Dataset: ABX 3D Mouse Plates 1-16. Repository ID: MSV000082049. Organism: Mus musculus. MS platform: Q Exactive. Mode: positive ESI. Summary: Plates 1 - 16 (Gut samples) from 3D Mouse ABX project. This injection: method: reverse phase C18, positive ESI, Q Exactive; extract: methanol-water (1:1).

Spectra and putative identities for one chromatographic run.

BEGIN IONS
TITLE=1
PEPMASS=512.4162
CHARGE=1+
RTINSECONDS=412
89.0599 100 C4H9O2+
133.0860 52 C6H13O3+
327.2019 34 C14H31O8+ (C12H27N lost)
177.1125 13 C8H17O4+
104.1071 6
87.0441 3
184.0738 3
320.7483 3
END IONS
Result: Ion C26H58NO8+, likely [M+NH4]+ of C26H54O8; structure open. Class: Organooxygen compounds.
Candidates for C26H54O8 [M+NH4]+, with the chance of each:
Dodecylheptaglycol, CCCCCCCCCCCCOCCOCCOCCOCCOCCOCCOCCO (30%)
CCCCCCCCCCC(C)OCCOCCOCCOCCOCCOCCOCCO (in silico) (5%)
something else (65%)

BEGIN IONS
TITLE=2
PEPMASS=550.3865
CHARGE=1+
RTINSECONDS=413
184.0735 100 C5H15NO4P+
104.1071 81 C5H14NO+
86.0966 19 C5H12N+
550.3865 10 precursor
125.0000 7 C2H6O4P+
60.0812 6 C3H10N+
532.3771 4 C28H55NO6P+ (H2O lost)
END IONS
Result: lysophosphatidylcholine; LPC 20:1; C28H56NO7P; [M+H]+.

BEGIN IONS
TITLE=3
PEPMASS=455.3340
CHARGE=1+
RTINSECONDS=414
455.3346 100 precursor
115.0365 36 C3H8NaO3+
313.2738 10 C19H37O3+ (C5H11NaO3 lost)
314.2760 3
422.9490 2
363.2875 2 C21H40NaO3+ (C3H8O3 lost)
END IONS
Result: Ion C24H48NaO6+, likely [M+Na]+ of C24H48O6; structure open.

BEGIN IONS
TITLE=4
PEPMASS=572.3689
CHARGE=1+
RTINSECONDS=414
104.1071 100 C5H14NO+
513.2955 41 C25H47NaO7P+ (C3H9N lost)
146.9819 22 C2H5NaO4P+
86.0965 19 C5H12N+
184.0736 8
572.3675 8 precursor
514.2986 7
367.3179 7 C21H44NaO3+
END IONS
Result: Ion C28H56NNaO7P+, likely [M+Na]+ of C28H56NO7P; structure open. Class: Glycerophospholipids.

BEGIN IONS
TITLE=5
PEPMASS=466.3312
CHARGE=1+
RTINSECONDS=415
294.3153 100 C20H40N+ (C3H9O6P lost)
312.3262 33 C20H42NO+ (C3H7O5P lost)
317.2445 21
448.3183 20 C23H47NO5P+ (H2O lost)
84.0809 12 C5H10N+
155.0109 9 C3H8O5P+
295.3190 7
392.2934 6 C20H43NO4P+ (C3H6O2 lost)
END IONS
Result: Ion C23H49NO6P+, likely [M+H]+ of C23H48NO6P; structure open. Class: Glycerophospholipids.

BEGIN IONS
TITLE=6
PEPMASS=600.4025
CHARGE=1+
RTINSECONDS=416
184.0735 100 C5H15NO4P+
104.1071 75 C5H14NO+
89.0598 24
86.0963 20 C5H12N+
133.0859 11
600.4024 5 precursor
125.0001 4 C2H6O4P+
60.0812 4
END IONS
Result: Level 3: LPC 24:4 | C32H58NO7P | [M+H]+.

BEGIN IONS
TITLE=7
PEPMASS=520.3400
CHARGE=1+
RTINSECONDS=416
184.0736 100 C5H15NO4P+
104.1070 63 C5H14NO+
86.0966 16 C5H12N+
520.3392 7 precursor
125.0001 6 C2H6O4P+
502.3303 3
60.0813 3
END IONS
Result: [M+H]+ of LPC 18:2, C26H50NO7P (rule-based lipid annotation).

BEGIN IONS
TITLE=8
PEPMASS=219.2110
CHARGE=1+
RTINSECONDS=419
121.1013 100 C9H13+ (C7H14 lost)
219.2109 86 precursor
135.1169 65 C10H15+ (C6H12 lost)
93.0699 43 C7H9+ (C9H18 lost)
107.0855 34 C8H11+ (C8H16 lost)
81.0701 32 C6H9+ (C10H18 lost)
95.0857 31 C7H11+ (C9H16 lost)
67.0546 26 C5H7+ (C11H20 lost)
149.1331 25 C11H17+ (C5H10 lost)
79.0545 23 C6H7+ (C10H20 lost)
137.1324 17 C10H17+ (C6H10 lost)
123.1170 8 C9H15+ (C7H12 lost)
109.1011 8 C8H13+ (C8H14 lost)
163.1479 7 C12H19+ (C4H8 lost)
END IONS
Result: Composition C16H27+; not identified further.

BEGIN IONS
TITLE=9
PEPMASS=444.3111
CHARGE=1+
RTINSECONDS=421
136.0760 100 C8H10NO+
182.0814 83 C9H12NO3+
165.0546 60 C9H9O3+
123.0440 11 C7H7O2+
95.0859 6 C7H11+
81.0701 5 C6H9+
183.0428 5
147.0444 4 C9H7O2+
121.1019 4 C9H13+
67.0547 4
155.0103 4
166.0583 4
423.3392 3
END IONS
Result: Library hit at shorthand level: FA 18:2 amide of tyrosine | C27H41NO4 | [M+H]+. (N-acyl amide)

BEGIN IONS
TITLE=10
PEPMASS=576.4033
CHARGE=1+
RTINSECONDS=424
184.0734 100 C5H15NO4P+
104.1070 73 C5H14NO+
86.0967 25 C5H12N+
576.4007 7 precursor
264.2685 7 C18H34N+
124.9999 6 C2H6O4P+
477.2353 4
371.9135 4
END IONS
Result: Fragments are those of a lysophosphatidylcholine. Mass fits LPC 22:2, C30H58NO7P, as [M+H]+. The chain is known only by its carbons and double bonds.

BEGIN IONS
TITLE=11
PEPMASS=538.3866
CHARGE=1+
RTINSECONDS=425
184.0734 100 C5H15NO4P+
104.1072 68 C5H14NO+
86.0967 19 C5H12N+
124.9997 7 C2H6O4P+
538.3850 7 precursor
481.6902 4
230.0760 4
150.8314 4
148.0042 4
60.0810 4
54.9502 3
END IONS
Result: Lipid: LPC 19:0 (C27H56NO7P, [M+H]+).

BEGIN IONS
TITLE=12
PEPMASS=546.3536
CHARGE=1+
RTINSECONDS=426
104.1070 100 C5H14NO+
184.0735 39
487.2792 38 C23H45NaO7P+ (C3H9N lost)
86.0965 18 C5H12N+
146.9821 18 C2H5NaO4P+
546.3531 6 precursor
341.3041 6 C21H41O3+
458.0231 3
105.1104 3
77.9907 3
532.8540 3
476.7237 3
END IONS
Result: Tentative composition C26H54NNaO7P+. Class: Glycerophospholipids.

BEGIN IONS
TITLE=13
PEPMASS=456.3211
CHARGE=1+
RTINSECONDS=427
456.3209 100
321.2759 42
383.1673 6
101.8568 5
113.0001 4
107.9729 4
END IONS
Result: No confident match or formula.

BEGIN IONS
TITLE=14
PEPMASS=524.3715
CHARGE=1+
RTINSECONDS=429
184.0735 100 C5H15NO4P+
104.1071 78 C5H14NO+
86.0965 18 C5H12N+
524.3711 12 precursor
124.9999 6 C2H6O4P+
506.3614 6 C26H53NO6P+ (H2O lost)
60.0812 5 C3H10N+
185.0773 4
END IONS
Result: Level 3: LPC 18:0 | C26H54NO7P | [M+H]+. Branching and the place of the chain on the backbone are not determined.

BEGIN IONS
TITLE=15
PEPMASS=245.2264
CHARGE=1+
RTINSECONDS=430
245.2266 100 precursor
161.1327 30 C12H17+ (C6H12 lost)
133.1013 23 C10H13+ (C8H16 lost)
121.1014 22 C9H13+ (C9H16 lost)
175.1485 20 C13H19+ (C5H10 lost)
95.0857 20 C7H11+ (C11H18 lost)
147.1171 17 C11H15+ (C7H14 lost)
163.1483 15 C12H19+ (C6H10 lost)
81.0701 15 C6H9+ (C12H20 lost)
93.0699 13 C7H9+ (C11H20 lost)
107.0857 13 C8H11+ (C10H18 lost)
119.0856 12 C9H11+ (C9H18 lost)
149.1326 11 C11H17+ (C7H12 lost)
135.1170 9 C10H15+ (C8H14 lost)
END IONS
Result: Composition C18H29+; not identified further.

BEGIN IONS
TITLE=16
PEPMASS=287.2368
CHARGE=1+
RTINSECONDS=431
287.2371 100 precursor
269.2260 39 C20H29+ (H2O lost)
105.0699 31 C8H9+ (C12H22O lost)
131.0855 29 C10H11+ (C10H20O lost)
203.1795 20 C15H23+ (C5H8O lost)
171.1165 20 C13H15+ (C7H16O lost)
145.1012 19 C11H13+ (C9H18O lost)
117.0701 18 C9H9+ (C11H22O lost)
133.1017 16 C10H13+ (C10H18O lost)
159.1176 16 C12H15+ (C8H16O lost)
71.0860 10 C5H11+
175.1123 10 C12H15O+ (C8H16 lost)
57.0704 9 C4H9+
157.1011 8 C12H13+ (C8H18O lost)
END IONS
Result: Composition C20H31O+; not identified further.

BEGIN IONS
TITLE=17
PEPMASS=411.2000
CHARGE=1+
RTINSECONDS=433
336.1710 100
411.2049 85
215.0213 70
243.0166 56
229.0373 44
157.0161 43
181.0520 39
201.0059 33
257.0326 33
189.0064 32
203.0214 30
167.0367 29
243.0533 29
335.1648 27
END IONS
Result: Unassigned.

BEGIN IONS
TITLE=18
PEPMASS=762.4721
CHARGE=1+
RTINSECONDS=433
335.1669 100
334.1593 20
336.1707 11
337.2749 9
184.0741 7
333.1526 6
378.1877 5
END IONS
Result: Unassigned.

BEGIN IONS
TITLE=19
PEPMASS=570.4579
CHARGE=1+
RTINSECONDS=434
89.0599 100 C4H9O2+
133.0861 60 C6H13O3+
177.1127 17 C8H17O4+
371.2265 15 C16H35O9+ (C13H29N lost)
87.0442 3
END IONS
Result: Ion C29H64NO9+, likely [M+NH4]+ of C29H60O9; structure open. Class: Organooxygen compounds.
Candidates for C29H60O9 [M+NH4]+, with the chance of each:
CCCCCCCCCCCC(C)OCCOCCOCCOCCOCCOCCOCCOCCO (26%)
CCCCCCCCCCCCCOCCOCCOCCOCCOCCOCCOCCOCCO (14%)
CCCCCCCCCCC(CC)OCCOCCOCCOCCOCCOCCOCCOCCO (in silico) (4%)
CCCCCCC(CCCCCC)OCCOCCOCCOCCOCCOCCOCCOCCO (in silico) (3%)
something else (53%)

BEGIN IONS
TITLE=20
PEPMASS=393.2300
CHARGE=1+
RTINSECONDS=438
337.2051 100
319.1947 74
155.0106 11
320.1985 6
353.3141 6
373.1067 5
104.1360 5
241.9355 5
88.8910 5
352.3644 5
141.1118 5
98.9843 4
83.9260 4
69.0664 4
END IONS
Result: Not annotated.

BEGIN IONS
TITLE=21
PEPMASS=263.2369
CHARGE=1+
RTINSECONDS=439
263.2372 100 precursor
81.0702 79 C6H9+ (C12H22O lost)
95.0856 72 C7H11+ (C11H20O lost)
67.0547 59 C5H7+ (C13H24O lost)
109.1013 45 C8H13+ (C10H18O lost)
245.2266 31 C18H29+ (H2O lost)
123.1170 26 C9H15+ (C9H16O lost)
121.1013 21 C9H13+ (C9H18O lost)
93.0701 19 C7H9+ (C11H22O lost)
69.0703 18 C5H9+ (C13H22O lost)
83.0857 18 C6H11+ (C12H20O lost)
107.0856 15 C8H11+ (C10H20O lost)
133.1013 15 C10H13+ (C8H18O lost)
161.1328 14 C12H17+ (C6H14O lost)
END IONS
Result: Composition C18H31O+; not identified further. Class: Fatty Acyls.

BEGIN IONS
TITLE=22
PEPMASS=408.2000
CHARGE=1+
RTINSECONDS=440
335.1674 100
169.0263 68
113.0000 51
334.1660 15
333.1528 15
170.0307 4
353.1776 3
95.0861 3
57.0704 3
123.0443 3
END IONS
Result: Not annotated.

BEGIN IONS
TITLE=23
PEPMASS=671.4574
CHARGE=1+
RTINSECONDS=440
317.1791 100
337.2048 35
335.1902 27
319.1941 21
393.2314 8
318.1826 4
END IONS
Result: No confident match or formula.

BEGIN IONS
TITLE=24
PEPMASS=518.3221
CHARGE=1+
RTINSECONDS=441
104.1071 100 C5H14NO+
459.2491 47 C21H41NaO7P+ (C3H9N lost)
146.9818 22 C2H5NaO4P+
86.0966 15 C5H12N+
313.2738 11 C19H37O3+
460.2583 7
518.3208 4 precursor
END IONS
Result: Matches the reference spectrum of LPC 16:0: C24H50NO7P, ion [M+Na]+. (lysophosphatidylcholine)

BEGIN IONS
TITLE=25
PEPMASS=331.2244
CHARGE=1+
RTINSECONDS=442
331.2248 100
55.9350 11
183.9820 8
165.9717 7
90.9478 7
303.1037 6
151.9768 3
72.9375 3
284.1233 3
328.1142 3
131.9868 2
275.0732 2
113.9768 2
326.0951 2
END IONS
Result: Not annotated.

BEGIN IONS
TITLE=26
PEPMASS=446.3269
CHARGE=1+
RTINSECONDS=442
136.0760 100 C8H10NO+
182.0815 93 C9H12NO3+
165.0551 62 C9H9O3+
123.0441 8 C7H7O2+
147.0443 7 C9H7O2+
119.0494 7 C8H7O+
137.0793 3
END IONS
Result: Composition C27H44NO4+; not identified further. Class: Carboxylic acids and derivatives.

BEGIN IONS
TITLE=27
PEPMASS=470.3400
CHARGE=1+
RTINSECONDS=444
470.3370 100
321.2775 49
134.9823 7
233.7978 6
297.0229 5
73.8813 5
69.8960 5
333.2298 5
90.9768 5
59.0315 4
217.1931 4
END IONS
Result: Unknown.

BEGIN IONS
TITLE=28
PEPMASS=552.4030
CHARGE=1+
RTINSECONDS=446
104.1071 100 C5H14NO+
184.0739 97 C5H15NO4P+
86.0968 13 C5H12N+
552.4019 11 precursor
83.0095 7
332.7803 7
99.0522 6
268.1592 6
100.0472 6
116.9109 6
157.1405 5
75.9837 5
63.9836 5
END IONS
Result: Level 3: LPC 20:0 | C28H58NO7P | [M+H]+.

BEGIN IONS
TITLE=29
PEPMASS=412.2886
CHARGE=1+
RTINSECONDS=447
150.0584 100 C5H12NO2S+
104.0530 50 C4H10NS+
133.0322 35 C5H9O2S+
364.2845 17 C22H38NO3+ (CH4S lost)
56.0500 11 C3H6N+
81.0701 8 C6H9+
113.0001 7
311.1908 6
310.7269 5
209.7921 5
95.0858 5 C7H11+
408.7438 5
END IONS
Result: Ion C23H42NO3S+, likely [M+H]+ of C23H41NO3S; structure open. Class: Carboxylic acids and derivatives.

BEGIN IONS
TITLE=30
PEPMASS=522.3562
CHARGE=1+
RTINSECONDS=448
184.0737 100 C5H15NO4P+
104.1072 71 C5H14NO+
86.0967 16 C5H12N+
522.3571 12 precursor
125.0000 5 C2H6O4P+
60.0812 5 C3H10N+
185.0770 5
504.3448 4
END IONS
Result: lysophosphatidylcholine; LPC 18:1; C26H52NO7P; [M+H]+. The chain is known only by its carbons and double bonds.

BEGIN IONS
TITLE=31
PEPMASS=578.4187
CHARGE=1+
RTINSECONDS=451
184.0738 100 C5H15NO4P+
104.1071 74 C5H14NO+
86.0966 21 C5H12N+
578.4196 8 precursor
401.4878 5
316.9848 4
125.0000 4
223.7662 4
128.9178 3
67.0447 3
END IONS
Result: Lipid: LPC 22:1 (C30H60NO7P, [M+H]+). The chain is known only by its carbons and double bonds.

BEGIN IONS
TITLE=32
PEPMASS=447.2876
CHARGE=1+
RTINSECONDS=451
183.0422 100 C10H8NaO2+
155.0107 99
186.9684 43
98.9843 36
136.0761 29
204.9797 22
165.0556 11 C9H9O3+
182.0814 10
90.9770 8
134.9811 7
282.1684 6
END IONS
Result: Composition C28H40NaO3+; not identified further. Another ion of the same compound would help confirm this.

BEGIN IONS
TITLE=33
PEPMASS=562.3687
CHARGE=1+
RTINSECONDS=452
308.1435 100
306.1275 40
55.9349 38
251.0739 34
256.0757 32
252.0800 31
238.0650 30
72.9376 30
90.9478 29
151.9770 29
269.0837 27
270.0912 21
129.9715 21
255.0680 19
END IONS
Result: Unassigned.
